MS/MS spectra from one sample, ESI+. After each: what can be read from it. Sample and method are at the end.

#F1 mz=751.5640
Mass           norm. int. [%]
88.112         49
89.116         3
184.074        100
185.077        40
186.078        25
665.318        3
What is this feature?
Unassigned.

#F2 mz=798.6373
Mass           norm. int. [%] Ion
86.097         3
184.074        100            C5H15NO4P+
657.582        8              C43H77O4+
What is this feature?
Ion C46H89NO7P+, likely [M+H]+ of C46H88NO7P; structure open. Class: Glycerophospholipids.

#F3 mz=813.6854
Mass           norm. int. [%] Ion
86.097         3
184.074        100            C5H15NO4P+
Identity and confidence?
Ion C47H94N2O6P+, likely [M+H]+ of C47H93N2O6P; structure open. Class: Sphingolipids.

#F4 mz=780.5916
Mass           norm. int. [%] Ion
118.123        33             C6H16NO+
363.289        47             C23H39O3+
389.306        100            C25H41O3+
391.323        41             C25H43O3+
Best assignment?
Composition C45H83NO7P+; not identified further. Class: Glycerophospholipids.

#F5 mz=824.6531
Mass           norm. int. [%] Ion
146.982        3
162.148        3
174.226        3
184.074        100            C5H15NO4P+
185.078        3
439.059        3
519.168        3
605.411        3
683.588        5
730.605        3
770.498        4
Annotation?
[M+H]+ of PC O-40:4, C48H90NO7P.

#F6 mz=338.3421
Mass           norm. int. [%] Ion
57.070         13             C4H9+
69.070         14             C5H9+
71.086         11             C5H11+
81.070         11             C6H9+
83.086         28             C6H11+
95.086         15             C7H11+
97.101         31             C7H13+
109.101        12             C8H13+
111.117        19             C8H15+
114.092        11             C6H12NO+
121.101        11             C9H13+
123.117        11             C9H15+
128.107        10             C7H14NO+
135.117        14             C10H15+
149.133        12             C11H17+
303.305        34             C22H39+ (H2O + NH3 lost)
321.316        39             C22H41O+ (NH3 lost)
338.342        100            C22H44NO+ precursor
Identity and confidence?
FA 22:1 amide, C22H43NO, [M+H]+ (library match). Belongs to fatty acid amide.

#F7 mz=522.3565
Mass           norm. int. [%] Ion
52.038         2
70.978         3
184.074        100            C5H15NO4P+
191.184        3
What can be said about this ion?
Composition C26H53NO7P+; not identified further.

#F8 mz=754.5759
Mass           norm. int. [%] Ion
67.055         7              C5H7+
79.054         5              C6H7+
81.070         9              C6H9+
93.070         10             C7H9+
95.086         8              C7H11+
97.065         5              C6H9O+
107.086        7              C8H11+
109.101        6              C8H13+
121.101        9              C9H13+
129.055        6              C6H9O3+
135.117        8              C10H15+
159.117        6              C12H15+
205.195        13             C15H25+
271.242        18             C20H31+
294.316        9              C20H40N+
307.300        7              C21H39O+
363.290        100            C23H39O3+
392.293        49             C20H43NO4P+
What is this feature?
Composition C43H81NO7P+; not identified further. Class: Glycerophospholipids.

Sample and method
Source: Homo sapiens
Instrument: Thermo Q Exactive Orbitrap
This injection: extract: butanol-methanol (1:1); method: positive polarity, reversed-phase C18; strain: LNCaP AI; material: LNCaP AI cells; chromatography: Reversed phase; Acquity CSH C18 (100 x 2.1mm, 1.7um)
Data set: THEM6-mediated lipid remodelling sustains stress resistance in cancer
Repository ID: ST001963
